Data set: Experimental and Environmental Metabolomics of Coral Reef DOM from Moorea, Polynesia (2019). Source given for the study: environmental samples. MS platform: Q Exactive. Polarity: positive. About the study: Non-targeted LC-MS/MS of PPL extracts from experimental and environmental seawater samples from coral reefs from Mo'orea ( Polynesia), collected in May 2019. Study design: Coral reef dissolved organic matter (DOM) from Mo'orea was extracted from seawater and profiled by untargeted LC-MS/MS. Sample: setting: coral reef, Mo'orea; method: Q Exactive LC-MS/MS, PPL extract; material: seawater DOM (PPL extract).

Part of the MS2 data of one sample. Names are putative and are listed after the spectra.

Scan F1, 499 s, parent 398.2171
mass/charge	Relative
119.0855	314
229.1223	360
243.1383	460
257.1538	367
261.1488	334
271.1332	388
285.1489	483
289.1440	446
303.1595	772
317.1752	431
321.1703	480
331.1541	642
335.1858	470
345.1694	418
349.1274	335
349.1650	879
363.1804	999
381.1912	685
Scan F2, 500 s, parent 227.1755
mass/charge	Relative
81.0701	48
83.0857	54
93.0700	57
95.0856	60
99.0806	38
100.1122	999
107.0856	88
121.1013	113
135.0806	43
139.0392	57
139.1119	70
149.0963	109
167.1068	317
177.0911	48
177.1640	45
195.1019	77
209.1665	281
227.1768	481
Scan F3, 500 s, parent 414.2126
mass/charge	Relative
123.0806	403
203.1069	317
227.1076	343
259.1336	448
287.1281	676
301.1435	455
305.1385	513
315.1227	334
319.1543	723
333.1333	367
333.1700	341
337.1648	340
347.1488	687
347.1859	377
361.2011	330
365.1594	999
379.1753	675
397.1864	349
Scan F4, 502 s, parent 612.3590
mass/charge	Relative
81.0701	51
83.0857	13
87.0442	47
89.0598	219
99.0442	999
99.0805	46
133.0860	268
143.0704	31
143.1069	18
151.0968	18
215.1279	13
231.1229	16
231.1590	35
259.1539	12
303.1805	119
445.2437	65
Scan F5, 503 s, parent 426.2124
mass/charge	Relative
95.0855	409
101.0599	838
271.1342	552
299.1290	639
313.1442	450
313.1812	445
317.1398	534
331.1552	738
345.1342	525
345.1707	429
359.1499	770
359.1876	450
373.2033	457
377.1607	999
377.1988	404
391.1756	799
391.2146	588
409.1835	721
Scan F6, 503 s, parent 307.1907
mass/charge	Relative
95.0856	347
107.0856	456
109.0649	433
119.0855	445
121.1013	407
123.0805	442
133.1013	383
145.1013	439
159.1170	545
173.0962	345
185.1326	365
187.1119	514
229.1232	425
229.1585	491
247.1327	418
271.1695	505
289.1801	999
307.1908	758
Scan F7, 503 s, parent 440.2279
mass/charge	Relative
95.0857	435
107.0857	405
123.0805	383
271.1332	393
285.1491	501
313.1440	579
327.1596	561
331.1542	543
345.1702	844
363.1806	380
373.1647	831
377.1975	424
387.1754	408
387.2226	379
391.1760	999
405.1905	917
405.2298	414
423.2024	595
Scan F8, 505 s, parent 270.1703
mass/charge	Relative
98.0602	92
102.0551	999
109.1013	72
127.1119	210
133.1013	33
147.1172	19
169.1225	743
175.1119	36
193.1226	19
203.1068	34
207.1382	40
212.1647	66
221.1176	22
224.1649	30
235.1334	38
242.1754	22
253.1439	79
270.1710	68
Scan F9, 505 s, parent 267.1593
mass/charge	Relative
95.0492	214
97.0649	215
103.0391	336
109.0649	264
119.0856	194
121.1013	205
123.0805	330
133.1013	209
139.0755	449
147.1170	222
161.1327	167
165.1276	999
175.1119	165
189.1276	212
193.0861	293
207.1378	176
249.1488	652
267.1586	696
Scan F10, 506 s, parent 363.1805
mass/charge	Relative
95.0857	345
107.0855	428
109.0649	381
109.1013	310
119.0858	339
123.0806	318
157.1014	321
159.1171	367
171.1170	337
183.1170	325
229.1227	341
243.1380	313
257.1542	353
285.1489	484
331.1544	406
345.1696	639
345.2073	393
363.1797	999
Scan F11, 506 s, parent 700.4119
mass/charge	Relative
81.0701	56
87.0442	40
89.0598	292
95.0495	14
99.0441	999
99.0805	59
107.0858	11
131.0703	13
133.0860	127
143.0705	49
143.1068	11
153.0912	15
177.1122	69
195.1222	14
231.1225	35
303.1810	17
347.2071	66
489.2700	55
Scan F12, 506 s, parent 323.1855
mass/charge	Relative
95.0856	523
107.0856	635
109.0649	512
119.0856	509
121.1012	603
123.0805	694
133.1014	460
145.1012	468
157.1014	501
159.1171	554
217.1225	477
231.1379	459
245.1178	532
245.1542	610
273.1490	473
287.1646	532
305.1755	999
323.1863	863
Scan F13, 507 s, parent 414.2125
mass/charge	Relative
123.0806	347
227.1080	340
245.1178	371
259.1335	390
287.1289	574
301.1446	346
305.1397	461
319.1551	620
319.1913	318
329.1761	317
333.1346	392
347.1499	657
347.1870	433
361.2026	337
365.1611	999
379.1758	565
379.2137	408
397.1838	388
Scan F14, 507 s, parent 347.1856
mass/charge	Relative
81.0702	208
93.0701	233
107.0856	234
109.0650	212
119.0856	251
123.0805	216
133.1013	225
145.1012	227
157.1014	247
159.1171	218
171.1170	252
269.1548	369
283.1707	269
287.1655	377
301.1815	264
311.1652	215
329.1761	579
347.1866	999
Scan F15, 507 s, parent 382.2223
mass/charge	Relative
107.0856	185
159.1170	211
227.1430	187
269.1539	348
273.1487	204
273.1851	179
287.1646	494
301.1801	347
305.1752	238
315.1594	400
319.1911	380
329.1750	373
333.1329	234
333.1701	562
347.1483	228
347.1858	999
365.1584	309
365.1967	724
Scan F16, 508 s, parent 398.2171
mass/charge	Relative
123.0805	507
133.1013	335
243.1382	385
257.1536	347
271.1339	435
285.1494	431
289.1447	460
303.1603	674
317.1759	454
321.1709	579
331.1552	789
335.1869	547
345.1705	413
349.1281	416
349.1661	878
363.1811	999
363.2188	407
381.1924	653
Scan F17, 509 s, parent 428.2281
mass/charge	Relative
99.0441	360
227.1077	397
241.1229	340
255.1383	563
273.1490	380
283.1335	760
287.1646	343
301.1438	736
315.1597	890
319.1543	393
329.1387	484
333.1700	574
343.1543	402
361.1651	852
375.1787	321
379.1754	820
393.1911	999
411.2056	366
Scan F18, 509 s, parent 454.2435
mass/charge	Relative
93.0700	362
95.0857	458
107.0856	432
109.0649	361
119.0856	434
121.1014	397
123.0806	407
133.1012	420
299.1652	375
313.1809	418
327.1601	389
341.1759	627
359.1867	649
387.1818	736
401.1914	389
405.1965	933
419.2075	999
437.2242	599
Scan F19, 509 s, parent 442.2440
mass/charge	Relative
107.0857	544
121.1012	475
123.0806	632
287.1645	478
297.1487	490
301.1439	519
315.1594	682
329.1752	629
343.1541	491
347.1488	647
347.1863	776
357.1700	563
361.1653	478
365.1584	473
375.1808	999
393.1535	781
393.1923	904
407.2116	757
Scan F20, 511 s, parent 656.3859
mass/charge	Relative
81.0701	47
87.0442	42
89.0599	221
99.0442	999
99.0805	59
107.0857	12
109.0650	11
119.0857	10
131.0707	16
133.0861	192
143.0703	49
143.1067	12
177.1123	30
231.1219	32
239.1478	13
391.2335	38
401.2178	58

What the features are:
F1 (398.2171): Likely formula C20H28O7 ([M+NH4]+, ion C20H32NO7+).
Fragment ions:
  381.1912: C20H29O7+
  363.1804: C20H27O6+
  349.1650: C19H25O6+
  345.1694: C20H25O5+
  335.1858: C19H27O5+
  331.1541: C19H23O5+
  321.1703: C18H25O5+
  317.1752: C19H25O4+
  303.1595: C18H23O4+
  289.1440: C17H21O4+
  285.1489: C18H21O3+
  271.1332: C17H19O3+
  261.1488: C16H21O3+
  257.1538: C17H21O2+
  119.0855: C9H11+
F2 (227.1755): Best ion formula, uncertain: C12H23N2O2+.
Fragment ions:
  227.1768: C12H23N2O2+ (precursor)
  167.1068: C10H15O2+
  149.0963: C10H13O+
  139.1119: C9H15O+
  135.0806: C9H11O+
  121.1013: C9H13+
  107.0856: C8H11+
  100.1122: C6H14N+
  95.0856: C7H11+
  93.0700: C7H9+
  83.0857: C6H11+
  81.0701: C6H9+
F3 (414.2126): Likely formula C20H28O8 ([M+NH4]+, ion C20H32NO8+).
Fragment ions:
  397.1864: C20H29O8+
  379.1753: C20H27O7+
  365.1594: C19H25O7+
  347.1488: C19H23O6+
  337.1648: C18H25O6+
  333.1700: C19H25O5+
  333.1333: C18H21O6+
  319.1543: C18H23O5+
  315.1227: C18H19O5+
  305.1385: C17H21O5+
  301.1435: C18H21O4+
  287.1281: C17H19O4+
  227.1076: C15H15O2+
  203.1069: C13H15O2+
  123.0806: C8H11O+
F4 (612.3590): Likely formula C28H50O13 ([M+NH4]+, ion C28H54NO13+).
Fragment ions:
  303.1805: C15H27O6+
  133.0860: C6H13O3+
  99.0805: C6H11O+
  99.0442: C5H7O2+
  89.0598: C4H9O2+
  87.0442: C4H7O2+
  81.0701: C6H9+
F5 (426.2124): Composition C21H32NO8+; not identified further.
Fragment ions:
  391.1756: C21H27O7+
  377.1607: C20H25O7+
  359.1499: C20H23O6+
  345.1707: C20H25O5+
  345.1342: C19H21O6+
  331.1552: C19H23O5+
  317.1398: C18H21O5+
  313.1812: C20H25O3+
  313.1442: C19H21O4+
  299.1290: C18H19O4+
  101.0599: C5H9O2+
  95.0855: C7H11+
F6 (307.1907): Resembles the [M+H]+ spectrum of parthenolide (C=C1C(=O)OC2C1CCC(C)=CCCC1(C)OC21, m/z 249.1485); the precursor differs by +C3H6O. Ion C18H27O4+, neutral C18H26O4. The formula is firmer than the structure.
Fragment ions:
  307.1908: C18H27O4+ (precursor)
  289.1801: C18H25O3+
  271.1695: C18H23O2+
  247.1327: C15H19O3+
  229.1585: C16H21O+
  229.1232: C15H17O2+
  187.1119: C13H15O+
  185.1326: C14H17+
  173.0962: C12H13O+
  159.1170: C12H15+
  145.1013: C11H13+
  133.1013: C10H13+
  123.0805: C8H11O+
  121.1013: C9H13+
  119.0855: C9H11+
  109.0649: C7H9O+
  107.0856: C8H11+
  95.0856: C7H11+
F7 (440.2279): Likely formula C22H30O8 ([M+NH4]+, ion C22H34NO8+).
Fragment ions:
  423.2024: C22H31O8+
  405.1905: C22H29O7+
  391.1760: C21H27O7+
  377.1975: C21H29O6+
  373.1647: C21H25O6+
  363.1806: C20H27O6+
  345.1702: C20H25O5+
  331.1542: C19H23O5+
  327.1596: C20H23O4+
  313.1440: C19H21O4+
  123.0805: C8H11O+
  107.0857: C8H11+
  95.0857: C7H11+
F8 (270.1703): Likely formula C14H23NO4 ([M+H]+, ion C14H24NO4+). Class: Carboxylic acids and derivatives.
Fragment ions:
  270.1710: C14H24NO4+ (precursor)
  253.1439: C14H21O4+
  212.1647: C12H22NO2+
  207.1382: C13H19O2+
  169.1225: C10H17O2+
  127.1119: C8H15O+
  109.1013: C8H13+
  102.0551: C4H8NO2+
  98.0602: C5H8NO+
F9 (267.1593): Composition C15H23O4+; not identified further.
Fragment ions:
  267.1586: C15H23O4+ (precursor)
  249.1488: C15H21O3+
  207.1378: C13H19O2+
  193.0861: C11H13O3+
  189.1276: C13H17O+
  175.1119: C12H15O+
  165.1276: C11H17O+
  161.1327: C12H17+
  147.1170: C11H15+
  139.0755: C8H11O2+
  133.1013: C10H13+
  123.0805: C8H11O+
  121.1013: C9H13+
  119.0856: C9H11+
  109.0649: C7H9O+
  103.0391: C4H7O3+
  97.0649: C6H9O+
  95.0492: C6H7O+
F10 (363.1805): Composition C20H27O6+; not identified further.
Fragment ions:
  363.1797: C20H27O6+ (precursor)
  345.1696: C20H25O5+
  331.1544: C19H23O5+
  285.1489: C18H21O3+
  257.1542: C17H21O2+
  243.1380: C16H19O2+
  229.1227: C15H17O2+
  183.1170: C14H15+
  171.1170: C13H15+
  159.1171: C12H15+
  157.1014: C12H13+
  123.0806: C8H11O+
  119.0858: C9H11+
  109.1013: C8H13+
  109.0649: C7H9O+
  107.0855: C8H11+
  95.0857: C7H11+
F11 (700.4119): Likely formula C32H58O15 ([M+NH4]+, ion C32H62NO15+).
Fragment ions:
  347.2071: C17H31O7+
  177.1122: C8H17O4+
  143.0705: C7H11O3+
  133.0860: C6H13O3+
  99.0805: C6H11O+
  99.0441: C5H7O2+
  89.0598: C4H9O2+
  87.0442: C4H7O2+
  81.0701: C6H9+
F12 (323.1855): Likely formula C18H26O5 ([M+H]+, ion C18H27O5+).
Fragment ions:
  323.1863: C18H27O5+ (precursor)
  305.1755: C18H25O4+
  287.1646: C18H23O3+
  273.1490: C17H21O3+
  245.1542: C16H21O2+
  245.1178: C15H17O3+
  231.1379: C15H19O2+
  217.1225: C14H17O2+
  159.1171: C12H15+
  157.1014: C12H13+
  145.1012: C11H13+
  133.1014: C10H13+
  123.0805: C8H11O+
  121.1012: C9H13+
  119.0856: C9H11+
  109.0649: C7H9O+
  107.0856: C8H11+
  95.0856: C7H11+
F13 (414.2125): Likely formula C20H28O8 ([M+NH4]+, ion C20H32NO8+).
Fragment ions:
  379.1758: C20H27O7+
  365.1611: C19H25O7+
  347.1499: C19H23O6+
  333.1346: C18H21O6+
  319.1913: C19H27O4+
  319.1551: C18H23O5+
  305.1397: C17H21O5+
  301.1446: C18H21O4+
  287.1289: C17H19O4+
  123.0806: C8H11O+
F14 (347.1856): Composition C20H27O5+; not identified further.
Fragment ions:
  347.1866: C20H27O5+ (precursor)
  329.1761: C20H25O4+
  311.1652: C20H23O3+
  287.1655: C18H23O3+
  269.1548: C18H21O2+
  171.1170: C13H15+
  159.1171: C12H15+
  157.1014: C12H13+
  145.1012: C11H13+
  133.1013: C10H13+
  123.0805: C8H11O+
  119.0856: C9H11+
  109.0650: C7H9O+
  107.0856: C8H11+
  93.0701: C7H9+
  81.0702: C6H9+
F15 (382.2223): Likely formula C20H28O6 ([M+NH4]+, ion C20H32NO6+).
Fragment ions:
  365.1967: C20H29O6+
  347.1858: C20H27O5+
  333.1701: C19H25O5+
  329.1750: C20H25O4+
  319.1911: C19H27O4+
  315.1594: C19H23O4+
  305.1752: C18H25O4+
  301.1801: C19H25O3+
  287.1646: C18H23O3+
  273.1851: C18H25O2+
  273.1487: C17H21O3+
  269.1539: C18H21O2+
  159.1170: C12H15+
  107.0856: C8H11+
F16 (398.2171): Likely formula C20H28O7 ([M+NH4]+, ion C20H32NO7+).
Fragment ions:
  381.1924: C20H29O7+
  363.1811: C20H27O6+
  349.1661: C19H25O6+
  345.1705: C20H25O5+
  335.1869: C19H27O5+
  331.1552: C19H23O5+
  321.1709: C18H25O5+
  317.1759: C19H25O4+
  303.1603: C18H23O4+
  289.1447: C17H21O4+
  285.1494: C18H21O3+
  271.1339: C17H19O3+
  257.1536: C17H21O2+
  133.1013: C10H13+
  123.0805: C8H11O+
F17 (428.2281): Likely formula C21H30O8 ([M+NH4]+, ion C21H34NO8+).
Fragment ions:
  393.1911: C21H29O7+
  379.1754: C20H27O7+
  361.1651: C20H25O6+
  343.1543: C20H23O5+
  333.1700: C19H25O5+
  329.1387: C19H21O5+
  319.1543: C18H23O5+
  315.1597: C19H23O4+
  301.1438: C18H21O4+
  287.1646: C18H23O3+
  283.1335: C18H19O3+
  227.1077: C15H15O2+
  99.0441: C5H7O2+
F18 (454.2435): Composition C23H36NO8+; not identified further.
Fragment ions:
  419.2075: C23H31O7+
  387.1818: C22H27O6+
  359.1867: C21H27O5+
  341.1759: C21H25O4+
  327.1601: C20H23O4+
  313.1809: C20H25O3+
  133.1012: C10H13+
  123.0806: C8H11O+
  121.1014: C9H13+
  119.0856: C9H11+
  109.0649: C7H9O+
  107.0856: C8H11+
  95.0857: C7H11+
  93.0700: C7H9+
F19 (442.2440): Likely formula C22H32O8 ([M+NH4]+, ion C22H36NO8+).
Fragment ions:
  393.1923: C21H29O7+
  375.1808: C21H27O6+
  365.1584: C19H25O7+
  361.1653: C20H25O6+
  357.1700: C21H25O5+
  347.1863: C20H27O5+
  347.1488: C19H23O6+
  343.1541: C20H23O5+
  329.1752: C20H25O4+
  315.1594: C19H23O4+
  297.1487: C19H21O3+
  123.0806: C8H11O+
  121.1012: C9H13+
  107.0857: C8H11+
F20 (656.3859): Likely formula C30H54O14 ([M+NH4]+, ion C30H58NO14+).
Fragment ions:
  143.0703: C7H11O3+
  133.0861: C6H13O3+
  99.0805: C6H11O+
  99.0442: C5H7O2+
  89.0599: C4H9O2+
  87.0442: C4H7O2+
  81.0701: C6H9+
